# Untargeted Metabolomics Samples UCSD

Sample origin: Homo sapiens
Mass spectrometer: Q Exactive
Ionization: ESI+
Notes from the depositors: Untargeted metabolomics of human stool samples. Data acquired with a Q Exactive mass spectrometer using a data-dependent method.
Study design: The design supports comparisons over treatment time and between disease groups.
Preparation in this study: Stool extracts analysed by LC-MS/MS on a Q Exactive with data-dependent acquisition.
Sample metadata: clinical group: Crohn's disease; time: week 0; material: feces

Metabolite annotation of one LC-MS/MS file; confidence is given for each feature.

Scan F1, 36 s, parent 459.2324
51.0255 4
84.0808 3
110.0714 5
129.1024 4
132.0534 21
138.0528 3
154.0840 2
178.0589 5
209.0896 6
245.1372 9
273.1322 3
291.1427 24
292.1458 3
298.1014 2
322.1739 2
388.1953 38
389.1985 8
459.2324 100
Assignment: C20H32N6NaO5+; most likely C20H32N6O5 as [M+Na]+. No structure assigned. Likely class: Polypeptides.
Fragment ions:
- 459.2324 C20H32N6NaO5+ precursor
- 388.1953 C17H27N5NaO4+
- 322.1739 C14H25N3NaO4+
- 291.1427 C12H20N4NaO3+
- 273.1322 C12H18N4NaO2+
- 245.1372 C11H18N4NaO+
- 209.0896 C8H14N2NaO3+
- 178.0589 C6H9N3NaO2+
- 154.0840 C6H13NNaO2+
- 138.0528 C5H9NNaO2+
- 132.0534 C5H7N3Na+
- 129.1024 C6H13N2O+
- 110.0714 C5H8N3+
- 84.0808 C5H10N+
Ranked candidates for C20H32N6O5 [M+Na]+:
- 0.07 CCC(C)C(NC(=O)C(N)Cc1cnc[nH]1)C(=O)N1CCCC1C(=O)NC(C)C(=O)O (in silico)
- 0.05 CC(C)CC(NC(=O)C(N)Cc1cnc[nH]1)C(=O)N1CCCC1C(=O)NC(C)C(=O)O (in silico)
- 0.88 other

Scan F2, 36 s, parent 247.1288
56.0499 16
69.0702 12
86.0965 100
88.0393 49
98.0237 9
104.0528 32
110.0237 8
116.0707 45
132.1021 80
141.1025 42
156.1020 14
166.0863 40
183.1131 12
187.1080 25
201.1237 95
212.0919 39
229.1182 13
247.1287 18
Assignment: [M+H]+ of aspartylleucine (C10H18N2O5); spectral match. CC(C)CC(NC(=O)C(N)CC(=O)O)C(=O)O Regioisomers cannot be ruled out by MS2. Class: Organic acids and derivatives / Carboxylic acids and derivatives.
Fragment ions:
- 247.1287 C10H19N2O5+ precursor
- 229.1182 C10H17N2O4+
- 212.0919 C10H14NO4+
- 201.1237 C9H17N2O3+
- 187.1080 C8H15N2O3+
- 183.1131 C9H15N2O2+
- 166.0863 C9H12NO2+
- 156.1020 C8H14NO2+
- 141.1025 C7H13N2O+
- 132.1021 C6H14NO2+
- 116.0707 C5H10NO2+
- 110.0237 C5H4NO2+
- 98.0237 C4H4NO2+
- 88.0393 C3H6NO2+
- 86.0965 C5H12N+
- 69.0702 C5H9+
- 56.0499 C3H6N+

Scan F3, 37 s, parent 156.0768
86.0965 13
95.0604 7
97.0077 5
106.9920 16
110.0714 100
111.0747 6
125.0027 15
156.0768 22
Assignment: Composition C6H10N3O2+; not identified further. Likely class: Carboxylic acids and derivatives. Possibly formed in the source.
Fragment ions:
- 156.0768 C6H10N3O2+ precursor
- 110.0714 C5H8N3+
- 95.0604 C5H7N2+

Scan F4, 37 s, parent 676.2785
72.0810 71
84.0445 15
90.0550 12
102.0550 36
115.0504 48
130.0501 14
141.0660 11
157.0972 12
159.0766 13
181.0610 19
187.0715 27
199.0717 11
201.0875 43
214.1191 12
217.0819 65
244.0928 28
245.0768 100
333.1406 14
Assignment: C26H42N7O14+; most likely C26H41N7O14 as [M+H]+. No structure assigned. Likely class: Polypeptides.
Fragment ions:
- 333.1406 C12H21N4O7+
- 245.0768 C9H13N2O6+
- 244.0928 C9H14N3O5+
- 217.0819 C8H13N2O5+
- 214.1191 C9H16N3O3+
- 199.0717 C8H11N2O4+
- 187.0715 C7H11N2O4+
- 181.0610 C8H9N2O3+
- 159.0766 C6H11N2O3+
- 157.0972 C7H13N2O2+
- 141.0660 C6H9N2O2+
- 130.0501 C5H8NO3+
- 115.0504 C4H7N2O2+
- 102.0550 C4H8NO2+
- 90.0550 C3H8NO2+
- 84.0445 C4H6NO+
- 72.0810 C4H10N+
Ranked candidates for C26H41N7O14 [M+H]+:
- 0.15 CC(NC(=O)C(CCC(=O)O)NC(=O)CNC(=O)CNC(=O)C(NC(=O)C(CCC(=O)O)NC(=O)C(N)CC(=O)O)C(C)C)C(=O)O (in silico)
- 0.85 other

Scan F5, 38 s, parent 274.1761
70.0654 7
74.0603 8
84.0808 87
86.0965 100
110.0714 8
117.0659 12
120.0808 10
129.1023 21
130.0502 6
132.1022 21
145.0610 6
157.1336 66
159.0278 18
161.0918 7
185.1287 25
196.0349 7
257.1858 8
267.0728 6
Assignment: C12H24N3O4+; most likely C12H23N3O4 as [M+H]+. No structure assigned.
Fragment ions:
- 185.1287 C9H17N2O2+
- 161.0918 C6H13N2O3+
- 157.1336 C8H17N2O+
- 145.0610 C5H9N2O3+
- 132.1022 C6H14NO2+
- 130.0502 C5H8NO3+
- 129.1023 C6H13N2O+
- 120.0808 C8H10N+
- 117.0659 C4H9N2O2+
- 110.0714 C5H8N3+
- 86.0965 C5H12N+
- 84.0808 C5H10N+
- 74.0603 C3H8NO+
- 70.0654 C4H8N+
Ranked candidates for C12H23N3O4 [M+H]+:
- 0.17 Ala-Leu-Ala, CC(C)CC(NC(=O)C(C)N)C(=O)NC(C)C(=O)O
- 0.10 Ala-Ile-Ala, CCC(C)C(NC(=O)C(C)N)C(=O)NC(C)C(=O)O
- 0.07 Ala-Ala-Ile, CCC(C)C(NC(=O)C(C)NC(=O)C(C)N)C(=O)O
- 0.04 Leu-Ala-Ala, CC(C)CC(N)C(=O)NC(C)C(=O)NC(C)C(=O)O
- 0.62 other

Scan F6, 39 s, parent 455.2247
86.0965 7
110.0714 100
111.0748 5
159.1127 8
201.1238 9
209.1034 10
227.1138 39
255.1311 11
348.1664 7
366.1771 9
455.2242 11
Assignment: C19H31N6O7+; most likely C19H30N6O7 as [M+H]+. No structure assigned. Likely class: Polypeptides.
Fragment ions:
- 455.2242 C19H31N6O7+ precursor
- 366.1771 C16H24N5O5+
- 348.1664 C16H22N5O4+
- 227.1138 C9H15N4O3+
- 209.1034 C9H13N4O2+
- 201.1238 C9H17N2O3+
- 159.1127 C7H15N2O2+
- 110.0714 C5H8N3+
- 86.0965 C5H12N+
Ranked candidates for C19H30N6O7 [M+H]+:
- 0.09 CC(C)CC(NC(=O)C(N)CC(=O)O)C(=O)NC(Cc1cnc[nH]1)C(=O)NC(C)C(=O)O (in silico)
- 0.06 CCC(C)C(NC(=O)C(N)CC(=O)O)C(=O)NC(Cc1cnc[nH]1)C(=O)NC(C)C(=O)O (in silico)
- 0.85 other

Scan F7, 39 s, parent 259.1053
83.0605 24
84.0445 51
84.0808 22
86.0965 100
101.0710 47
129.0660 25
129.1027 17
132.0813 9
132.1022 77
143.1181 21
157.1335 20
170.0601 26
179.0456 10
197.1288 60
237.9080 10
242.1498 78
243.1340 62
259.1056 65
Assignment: C12H16N2NaO3+; most likely C12H16N2O3 as [M+Na]+. No structure assigned. Likely class: Carboxylic acids and derivatives. This ion alone may not settle the call.
Fragment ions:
- 259.1056 C12H16N2NaO3+ precursor
- 179.0456 C8H7N2O3+
- 170.0601 C11H8NO+
- 132.1022 C6H14NO2+
- 132.0813 C9H10N+
- 129.1027 C6H13N2O+
- 129.0660 C5H9N2O2+
- 101.0710 C4H9N2O+
- 86.0965 C5H12N+
- 84.0808 C5H10N+
- 84.0445 C4H6NO+
- 83.0605 C4H7N2+

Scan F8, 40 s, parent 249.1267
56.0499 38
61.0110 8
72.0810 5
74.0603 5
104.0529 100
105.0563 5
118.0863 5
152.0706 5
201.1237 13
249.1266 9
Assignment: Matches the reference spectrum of met-val. Formula C10H20N2O3S, ion [M+H]+, structure CSCCC(N)C(=O)NC(C(=O)O)C(C)C. Class: Organic acids and derivatives / Carboxylic acids and derivatives.
Fragment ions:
- 249.1266 C10H21N2O3S+ precursor
- 201.1237 C9H17N2O3+
- 118.0863 C5H12NO2+ (*NC(C(=O)O)C(C)C)
- 104.0529 C4H10NS+ (*C(N)CCSC)
- 74.0603 C3H8NO+
- 72.0810 C4H10N+ valine immonium
- 61.0110 C2H5S+
- 56.0499 C3H6N+
